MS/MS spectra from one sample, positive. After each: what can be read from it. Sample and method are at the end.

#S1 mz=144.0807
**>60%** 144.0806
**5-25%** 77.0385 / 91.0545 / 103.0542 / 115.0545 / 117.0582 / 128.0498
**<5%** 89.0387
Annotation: Composition C10H10N+; not identified further. (p = 1.00). RT = 3.6 min.
Fragment ions: m/z 144.0806 precursor; m/z 128.0498 C9H6N+; m/z 117.0582 C8H7N+•; m/z 115.0545 C9H7+; m/z 103.0542 C8H7+; m/z 91.0545 C7H7+; m/z 89.0387 C7H5+; m/z 77.0385 C6H5+

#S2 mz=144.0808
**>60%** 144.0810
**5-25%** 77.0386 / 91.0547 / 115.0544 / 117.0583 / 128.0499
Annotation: Composition C10H10N+; not identified further. (p = 1.00). RT = 3.8 min.
Fragment ions: m/z 144.0810 precursor; m/z 128.0499 C9H6N+; m/z 115.0544 C9H7+; m/z 91.0547 C7H7+; m/z 77.0386 C6H5+

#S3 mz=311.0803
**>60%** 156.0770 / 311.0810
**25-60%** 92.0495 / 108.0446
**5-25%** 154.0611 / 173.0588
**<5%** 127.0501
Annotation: [M+H]+ of Sulfadimethoxine (C12H14N4O4S); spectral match. COc1cc(NS(=O)(=O)c2ccc(N)cc2)nc(OC)n1. (Benzenoids > Benzene and substituted derivatives). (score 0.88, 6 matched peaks). RT = 7.0 min.
Fragment ions: m/z 311.0810 precursor; m/z 156.0770 C6H10N3O2+ (*Nc1cc(OC)nc(OC)n1); m/z 154.0611 C6H8N3O2+ (*Nc1cc(OC)nc(OC)n1); m/z 127.0501 C5H7N2O2+; m/z 108.0446 C6H6NO+; m/z 92.0495 C6H6N+ (*c1ccc(N)cc1)

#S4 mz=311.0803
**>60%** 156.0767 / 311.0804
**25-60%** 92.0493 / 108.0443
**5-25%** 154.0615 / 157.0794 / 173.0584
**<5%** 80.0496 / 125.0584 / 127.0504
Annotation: [M+H]+ of Sulfadimethoxine (C12H14N4O4S); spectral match. COc1cc(NS(=O)(=O)c2ccc(N)cc2)nc(OC)n1. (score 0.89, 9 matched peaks). RT = 7.1 min.
Fragment ions: m/z 311.0804 precursor; m/z 156.0767 C6H10N3O2+ (*Nc1cc(OC)nc(OC)n1); m/z 154.0615 C6H8N3O2+ (*Nc1cc(OC)nc(OC)n1); m/z 127.0504 C5H7N2O2+; m/z 108.0443 C6H6NO+; m/z 92.0493 C6H6N+ (*c1ccc(N)cc1); m/z 80.0496 C5H6N+

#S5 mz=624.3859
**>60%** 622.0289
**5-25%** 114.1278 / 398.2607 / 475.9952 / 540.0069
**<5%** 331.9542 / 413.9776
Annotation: No annotation. RT = 9.9 min

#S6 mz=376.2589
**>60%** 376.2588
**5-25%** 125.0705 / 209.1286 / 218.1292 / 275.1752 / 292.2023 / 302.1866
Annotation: Composition C21H34N3O3+; not identified further. Likely class: Benzene and substituted derivatives. (p = 0.94). RT = 10.2 min.
Fragment ions: m/z 376.2588 precursor; m/z 302.1866 C17H24N3O2+; m/z 292.2023 C16H26N3O2+; m/z 275.1752 C16H23N2O2+; m/z 218.1292 C12H16N3O+; m/z 209.1286 C11H17N2O2+; m/z 125.0705 C6H9N2O+

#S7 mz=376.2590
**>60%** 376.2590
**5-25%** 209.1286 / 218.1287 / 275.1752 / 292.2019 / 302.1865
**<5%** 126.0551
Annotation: Composition C21H34N3O3+; not identified further. (p = 0.94). RT = 10.4 min.
Fragment ions: m/z 376.2590 precursor; m/z 302.1865 C17H24N3O2+; m/z 292.2019 C16H26N3O2+; m/z 275.1752 C16H23N2O2+; m/z 218.1287 C12H16N3O+; m/z 209.1286 C11H17N2O2+; m/z 126.0551 C6H8NO2+

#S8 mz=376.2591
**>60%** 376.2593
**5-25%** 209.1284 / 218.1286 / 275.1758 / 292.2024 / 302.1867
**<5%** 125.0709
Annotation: Composition C21H34N3O3+; not identified further. Likely class: Benzene and substituted derivatives. (p = 0.94). RT = 10.4 min.
Fragment ions: m/z 376.2593 precursor; m/z 302.1867 C17H24N3O2+; m/z 292.2024 C16H26N3O2+; m/z 275.1758 C16H23N2O2+; m/z 218.1286 C12H16N3O+; m/z 209.1284 C11H17N2O2+; m/z 125.0709 C6H9N2O+

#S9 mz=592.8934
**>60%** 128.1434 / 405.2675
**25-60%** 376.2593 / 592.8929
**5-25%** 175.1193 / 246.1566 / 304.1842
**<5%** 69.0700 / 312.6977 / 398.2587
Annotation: No confident match or formula. RT = 10.5 min

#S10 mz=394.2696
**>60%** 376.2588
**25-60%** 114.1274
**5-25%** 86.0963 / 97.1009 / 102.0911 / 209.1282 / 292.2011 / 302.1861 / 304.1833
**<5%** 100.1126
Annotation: Ion formula probably C21H36N3O4+. This ion alone may not settle the call. (p = 0.88). RT = 10.5 min.
Fragment ions: m/z 376.2588 C21H34N3O3+; m/z 292.2011 C16H26N3O2+; m/z 209.1282 C11H17N2O2+; m/z 114.1274 C7H16N+; m/z 102.0911 C5H12NO+; m/z 100.1126 C6H14N+; m/z 97.1009 C7H13+; m/z 86.0963 C5H12N+

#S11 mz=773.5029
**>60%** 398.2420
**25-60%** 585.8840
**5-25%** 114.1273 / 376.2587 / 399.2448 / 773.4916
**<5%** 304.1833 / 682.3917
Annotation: Unassigned. RT = 10.6 min

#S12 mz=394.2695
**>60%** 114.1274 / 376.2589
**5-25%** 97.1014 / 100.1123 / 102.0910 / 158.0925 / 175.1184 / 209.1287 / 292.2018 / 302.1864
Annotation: Ion formula probably C21H36N3O4+. This ion alone may not settle the call. (p = 0.88). RT = 10.6 min.
Fragment ions: m/z 376.2589 C21H34N3O3+; m/z 292.2018 C16H26N3O2+; m/z 209.1287 C11H17N2O2+; m/z 158.0925 C6H12N3O2+; m/z 114.1274 C7H16N+; m/z 102.0910 C5H12NO+; m/z 100.1123 C6H14N+; m/z 97.1014 C7H13+

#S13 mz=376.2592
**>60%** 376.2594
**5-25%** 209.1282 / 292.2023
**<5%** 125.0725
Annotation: Ion C21H34N3O3+, likely [M+H]+ of C21H33N3O3; structure open. (p = 0.97). RT = 10.7 min.
Fragment ions: m/z 376.2594 precursor; m/z 292.2023 C16H26N3O2+; m/z 209.1282 C11H17N2O2+
Candidates for C21H33N3O3 [M+H]+, with the chance of each: 0.33 CC(C)(C)C(=O)Nc1cc(NC(=O)C(C)(C)C)cc(NC(=O)C(C)(C)C)c1; 0.12 N-[3,5-bis(3-methylbutanoylamino)phenyl]-3-methylbutanamide, CC(C)CC(=O)Nc1cc(NC(=O)CC(C)C)cc(NC(=O)CC(C)C)c1; 0.55 none of these

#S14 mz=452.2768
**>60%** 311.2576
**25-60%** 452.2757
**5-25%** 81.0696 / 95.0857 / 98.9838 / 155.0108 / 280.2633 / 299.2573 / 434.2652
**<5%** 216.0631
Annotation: LPE 16:1, C21H42NO7P, [M+H]+; lysophosphatidylethanolamine by its class-specific fragments. RT = 11.7 min.
Fragment ions: m/z 452.2757 precursor; m/z 434.2652 C21H41NO6P+; m/z 311.2576 C19H35O3+; m/z 299.2573 C18H35O3+; m/z 280.2633 C18H34NO+; m/z 155.0108 C3H8O5P+; m/z 98.9838 H4O4P+; m/z 95.0857 C7H11+; m/z 81.0696 C6H9+

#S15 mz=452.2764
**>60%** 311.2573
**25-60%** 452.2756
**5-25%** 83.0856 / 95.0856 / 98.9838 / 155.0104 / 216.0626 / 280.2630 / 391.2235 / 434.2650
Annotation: Fragments are those of a lysophosphatidylethanolamine. Mass fits LPE 16:1, C21H42NO7P, as [M+H]+. RT = 11.8 min.
Fragment ions: m/z 452.2756 precursor; m/z 391.2235 C19H36O6P+; m/z 311.2573 C19H35O3+; m/z 280.2630 C18H34NO+; m/z 216.0626 C5H15NO6P+; m/z 155.0104 C3H8O5P+; m/z 98.9838 H4O4P+; m/z 95.0856 C7H11+; m/z 83.0856 C6H11+

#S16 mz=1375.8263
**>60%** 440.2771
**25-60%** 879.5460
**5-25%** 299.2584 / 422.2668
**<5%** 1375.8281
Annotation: No confident match or formula. RT = 12.0 min

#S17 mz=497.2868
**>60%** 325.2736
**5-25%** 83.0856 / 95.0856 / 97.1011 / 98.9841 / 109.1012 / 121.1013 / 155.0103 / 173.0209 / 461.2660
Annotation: Ion C23H46O9P+, likely [M+H]+ of C23H45O9P; structure open. Likely class: Glycerophospholipids. (p = 0.98). RT = 12.1 min.
Fragment ions: m/z 461.2660 C23H42O7P+; m/z 325.2736 C20H37O3+; m/z 173.0209 C3H10O6P+; m/z 155.0103 C3H8O5P+; m/z 121.1013 C9H13+; m/z 109.1012 C8H13+; m/z 98.9841 H4O4P+; m/z 97.1011 C7H13+; m/z 95.0856 C7H11+; m/z 83.0856 C6H11+

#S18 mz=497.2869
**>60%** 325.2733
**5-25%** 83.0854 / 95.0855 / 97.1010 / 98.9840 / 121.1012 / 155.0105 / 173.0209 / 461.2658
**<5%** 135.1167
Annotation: Ion C23H46O9P+, likely [M+H]+ of C23H45O9P; structure open. Likely class: Glycerophospholipids. (p = 0.98). RT = 12.1 min.
Fragment ions: m/z 461.2658 C23H42O7P+; m/z 325.2733 C20H37O3+; m/z 173.0209 C3H10O6P+; m/z 155.0105 C3H8O5P+; m/z 135.1167 C10H15+; m/z 121.1012 C9H13+; m/z 98.9840 H4O4P+; m/z 97.1010 C7H13+; m/z 95.0855 C7H11+; m/z 83.0854 C6H11+

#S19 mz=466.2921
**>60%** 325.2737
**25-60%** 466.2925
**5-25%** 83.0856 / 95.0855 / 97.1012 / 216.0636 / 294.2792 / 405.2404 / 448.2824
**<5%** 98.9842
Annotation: [M+H]+ of LPE 17:1, C22H44NO7P (rule-based lipid annotation). RT = 12.3 min.
Fragment ions: m/z 466.2925 precursor; m/z 448.2824 C22H43NO6P+; m/z 405.2404 C20H38O6P+; m/z 325.2737 C20H37O3+; m/z 294.2792 C19H36NO+; m/z 216.0636 C5H15NO6P+; m/z 98.9842 H4O4P+; m/z 97.1012 C7H13+; m/z 95.0855 C7H11+; m/z 83.0856 C6H11+

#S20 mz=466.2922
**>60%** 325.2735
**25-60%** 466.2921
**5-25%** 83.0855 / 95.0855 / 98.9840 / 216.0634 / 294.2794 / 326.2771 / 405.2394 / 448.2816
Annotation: Fragments are those of a lysophosphatidylethanolamine. Mass fits LPE 17:1, C22H44NO7P, as [M+H]+. RT = 12.3 min.
Fragment ions: m/z 466.2921 precursor; m/z 448.2816 C22H43NO6P+; m/z 405.2394 C20H38O6P+; m/z 325.2735 C20H37O3+; m/z 294.2794 C19H36NO+; m/z 216.0634 C5H15NO6P+; m/z 98.9840 H4O4P+; m/z 95.0855 C7H11+; m/z 83.0855 C6H11+

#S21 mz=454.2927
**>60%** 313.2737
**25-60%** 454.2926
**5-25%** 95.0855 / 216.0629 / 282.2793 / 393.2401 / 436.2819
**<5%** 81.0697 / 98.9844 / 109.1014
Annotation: lysophosphatidylethanolamine; LPE 16:0; C21H44NO7P; [M+H]+. Branching and the place of the chain on the backbone are not determined. RT = 12.5 min.
Fragment ions: m/z 454.2926 precursor; m/z 436.2819 C21H43NO6P+; m/z 393.2401 C19H38O6P+; m/z 313.2737 C19H37O3+; m/z 282.2793 C18H36NO+; m/z 216.0629 C5H15NO6P+; m/z 95.0855 C7H11+

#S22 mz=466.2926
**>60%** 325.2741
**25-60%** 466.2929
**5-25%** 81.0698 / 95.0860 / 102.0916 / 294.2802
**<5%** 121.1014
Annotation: Level 3: LPE 17:1 | C22H44NO7P | [M+H]+. RT = 12.5 min.
Fragment ions: m/z 466.2929 precursor; m/z 325.2741 C20H37O3+; m/z 102.0916 C5H12NO+; m/z 95.0860 C7H11+; m/z 81.0698 C6H9+

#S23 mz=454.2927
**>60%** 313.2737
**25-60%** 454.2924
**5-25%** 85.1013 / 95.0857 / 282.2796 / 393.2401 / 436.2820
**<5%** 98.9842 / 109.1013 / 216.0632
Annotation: LPE 16:0, C21H44NO7P, [M+H]+; lysophosphatidylethanolamine by its class-specific fragments. RT = 12.6 min.
Fragment ions: m/z 454.2924 precursor; m/z 436.2820 C21H43NO6P+; m/z 393.2401 C19H38O6P+; m/z 313.2737 C19H37O3+; m/z 282.2796 C18H36NO+; m/z 216.0632 C5H15NO6P+; m/z 109.1013 C8H13+; m/z 98.9842 H4O4P+; m/z 95.0857 C7H11+; m/z 85.1013 C6H13+

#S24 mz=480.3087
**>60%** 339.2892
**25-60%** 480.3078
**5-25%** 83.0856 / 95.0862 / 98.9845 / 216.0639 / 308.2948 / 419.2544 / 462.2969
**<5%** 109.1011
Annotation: Lipid: LPE 18:1 (C23H46NO7P, [M+H]+). The chain is known only by its carbons and double bonds. RT = 13.0 min.
Fragment ions: m/z 480.3078 precursor; m/z 462.2969 C23H45NO6P+; m/z 419.2544 C21H40O6P+; m/z 339.2892 C21H39O3+; m/z 308.2948 C20H38NO+; m/z 216.0639 C5H15NO6P+; m/z 109.1011 C8H13+; m/z 98.9845 H4O4P+; m/z 95.0862 C7H11+; m/z 83.0856 C6H11+

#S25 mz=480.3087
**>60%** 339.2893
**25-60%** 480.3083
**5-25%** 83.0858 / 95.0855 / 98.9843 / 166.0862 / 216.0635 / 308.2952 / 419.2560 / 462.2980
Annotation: LPE 18:1, C23H46NO7P, [M+H]+; lysophosphatidylethanolamine by its class-specific fragments. RT = 13.0 min.
Fragment ions: m/z 480.3083 precursor; m/z 462.2980 C23H45NO6P+; m/z 419.2560 C21H40O6P+; m/z 339.2893 C21H39O3+; m/z 308.2952 C20H38NO+; m/z 216.0635 C5H15NO6P+; m/z 166.0862 C9H12NO2+; m/z 98.9843 H4O4P+; m/z 95.0855 C7H11+; m/z 83.0858 C6H11+

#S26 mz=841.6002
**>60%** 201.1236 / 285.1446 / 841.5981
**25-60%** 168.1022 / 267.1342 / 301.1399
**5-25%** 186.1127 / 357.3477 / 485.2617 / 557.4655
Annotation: No confident match or formula. RT = 13.4 min

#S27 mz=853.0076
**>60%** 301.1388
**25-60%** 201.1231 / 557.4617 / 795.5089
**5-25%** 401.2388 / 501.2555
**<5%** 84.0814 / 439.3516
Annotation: Unassigned. RT = 13.6 min

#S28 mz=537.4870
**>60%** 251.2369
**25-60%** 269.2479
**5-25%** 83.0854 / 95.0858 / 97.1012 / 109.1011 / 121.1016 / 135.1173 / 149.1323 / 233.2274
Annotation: Composition C34H65O4+; not identified further. Likely class: Fatty Acyls. (p = 1.00). RT = 16.2 min.
Fragment ions: m/z 269.2479 C17H33O2+; m/z 251.2369 C17H31O+; m/z 149.1323 C11H17+; m/z 135.1173 C10H15+; m/z 121.1016 C9H13+; m/z 109.1011 C8H13+; m/z 97.1012 C7H13+; m/z 95.0858 C7H11+; m/z 83.0854 C6H11+

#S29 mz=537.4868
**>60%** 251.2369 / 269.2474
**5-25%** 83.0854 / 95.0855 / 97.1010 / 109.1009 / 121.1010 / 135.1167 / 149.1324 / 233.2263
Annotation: Composition C34H65O4+; not identified further. Likely class: Fatty Acyls. (p = 1.00). RT = 16.2 min.
Fragment ions: m/z 269.2474 C17H33O2+; m/z 251.2369 C17H31O+; m/z 233.2263 C17H29+; m/z 149.1324 C11H17+; m/z 135.1167 C10H15+; m/z 121.1010 C9H13+; m/z 109.1009 C8H13+; m/z 97.1010 C7H13+; m/z 95.0855 C7H11+; m/z 83.0854 C6H11+

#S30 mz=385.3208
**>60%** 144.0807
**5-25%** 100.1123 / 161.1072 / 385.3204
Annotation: Ion C25H41N2O+, likely [M+H]+ of C25H40N2O; structure open. (p = 0.98). RT = 16.7 min.
Fragment ions: m/z 385.3204 precursor; m/z 161.1072 C10H13N2+; m/z 144.0807 C10H10N+; m/z 100.1123 C6H14N+
Candidates for C25H40N2O [M+H]+, with the chance of each: 0.30 tryptamine-C15:0, CCCCCCCCCCCCCCC(=O)NCCc1c[nH]c2ccccc12; 0.70 none of these

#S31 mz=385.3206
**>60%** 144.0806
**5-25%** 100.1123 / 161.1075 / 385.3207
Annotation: Ion C25H41N2O+, likely [M+H]+ of C25H40N2O; structure open. Likely class: Indoles and derivatives. (p = 0.98). RT = 16.7 min.
Fragment ions: m/z 385.3207 precursor; m/z 161.1075 C10H13N2+; m/z 144.0806 C10H10N+; m/z 100.1123 C6H14N+
Candidates for C25H40N2O [M+H]+, with the chance of each: 0.30 tryptamine-C15:0, CCCCCCCCCCCCCCC(=O)NCCc1c[nH]c2ccccc12; 0.70 none of these

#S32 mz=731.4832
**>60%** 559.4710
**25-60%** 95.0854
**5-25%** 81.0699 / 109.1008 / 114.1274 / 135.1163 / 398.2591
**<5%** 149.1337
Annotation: Ion C39H72O10P+, likely [M+H]+ of C39H71O10P; structure open. Likely class: Glycerophospholipids. (p = 0.98). RT = 16.8 min.
Fragment ions: m/z 559.4710 C36H63O4+; m/z 135.1163 C10H15+; m/z 109.1008 C8H13+; m/z 95.0854 C7H11+; m/z 81.0699 C6H9+

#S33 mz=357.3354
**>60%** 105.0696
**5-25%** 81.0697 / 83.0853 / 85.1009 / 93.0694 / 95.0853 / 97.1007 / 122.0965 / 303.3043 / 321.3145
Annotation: Ion C22H45O3+, likely [M+H]+ of C22H44O3; structure open. Likely class: Fatty Acyls. (p = 0.97). RT = 16.9 min.
Fragment ions: m/z 321.3145 C22H41O+; m/z 303.3043 C22H39+; m/z 105.0696 C8H9+; m/z 97.1007 C7H13+; m/z 95.0853 C7H11+; m/z 93.0694 C7H9+; m/z 85.1009 C6H13+; m/z 83.0853 C6H11+; m/z 81.0697 C6H9+
Candidates for C22H44O3 [M+H]+, with the chance of each: 0.18 22-hydroxydocosanoate, O=C(O)CCCCCCCCCCCCCCCCCCCCCO; 0.07 9-hydroxydocosanoic acid, CCCCCCCCCCCCCC(O)CCCCCCCC(=O)O; 0.03 12-hydroxydocosanoic acid, CCCCCCCCCCC(O)CCCCCCCCCCC(=O)O (in silico); 0.72 none of these

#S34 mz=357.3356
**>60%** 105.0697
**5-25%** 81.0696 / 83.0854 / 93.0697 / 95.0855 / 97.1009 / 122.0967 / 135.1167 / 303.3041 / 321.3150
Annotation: Composition C22H45O3+; not identified further. Likely class: Fatty Acyls. (p = 0.97). RT = 17.0 min.
Fragment ions: m/z 321.3150 C22H41O+; m/z 303.3041 C22H39+; m/z 135.1167 C10H15+; m/z 105.0697 C8H9+; m/z 97.1009 C7H13+; m/z 95.0855 C7H11+; m/z 93.0697 C7H9+; m/z 83.0854 C6H11+; m/z 81.0696 C6H9+

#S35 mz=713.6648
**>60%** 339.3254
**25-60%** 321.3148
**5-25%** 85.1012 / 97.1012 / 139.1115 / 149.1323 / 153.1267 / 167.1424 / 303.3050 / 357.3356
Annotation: Composition C44H89O6+; not identified further. Likely class: Fatty Acyls. (p = 0.97). RT = 17.0 min.
Fragment ions: m/z 357.3356 C22H45O3+; m/z 339.3254 C22H43O2+; m/z 321.3148 C22H41O+; m/z 303.3050 C22H39+; m/z 167.1424 C11H19O+; m/z 153.1267 C10H17O+; m/z 149.1323 C11H17+; m/z 139.1115 C9H15O+; m/z 97.1012 C7H13+; m/z 85.1012 C6H13+

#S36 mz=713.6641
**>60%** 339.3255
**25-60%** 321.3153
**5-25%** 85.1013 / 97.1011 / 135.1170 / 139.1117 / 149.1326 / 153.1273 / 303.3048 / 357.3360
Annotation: Composition C44H89O6+; not identified further. (p = 0.97). RT = 17.0 min.
Fragment ions: m/z 357.3360 C22H45O3+; m/z 339.3255 C22H43O2+; m/z 321.3153 C22H41O+; m/z 303.3048 C22H39+; m/z 153.1273 C10H17O+; m/z 149.1326 C11H17+; m/z 139.1117 C9H15O+; m/z 135.1170 C10H15+; m/z 97.1011 C7H13+; m/z 85.1013 C6H13+

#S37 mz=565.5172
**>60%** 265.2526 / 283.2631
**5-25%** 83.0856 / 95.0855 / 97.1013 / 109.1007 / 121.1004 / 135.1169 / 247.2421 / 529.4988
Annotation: Composition C36H69O4+; not identified further. (p = 1.00). RT = 17.1 min.
Fragment ions: m/z 529.4988 C36H65O2+; m/z 283.2631 C18H35O2+; m/z 265.2526 C18H33O+; m/z 247.2421 C18H31+; m/z 135.1169 C10H15+; m/z 121.1004 C9H13+; m/z 109.1007 C8H13+; m/z 97.1013 C7H13+; m/z 95.0855 C7H11+; m/z 83.0856 C6H11+

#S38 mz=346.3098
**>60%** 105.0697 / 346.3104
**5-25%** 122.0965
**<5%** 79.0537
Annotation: Ion C23H40NO+, likely [M+H]+ of C23H39NO; structure open. Likely class: Fatty Acyls. (p = 1.00). RT = 17.1 min.
Fragment ions: m/z 346.3104 precursor; m/z 122.0965 C8H12N+; m/z 105.0697 C8H9+

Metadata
Source: Pseudoalteromonas
MS platform: impact II
Strain: Cnat2-18
Extract: Lyophilized
Medium: broth
Study: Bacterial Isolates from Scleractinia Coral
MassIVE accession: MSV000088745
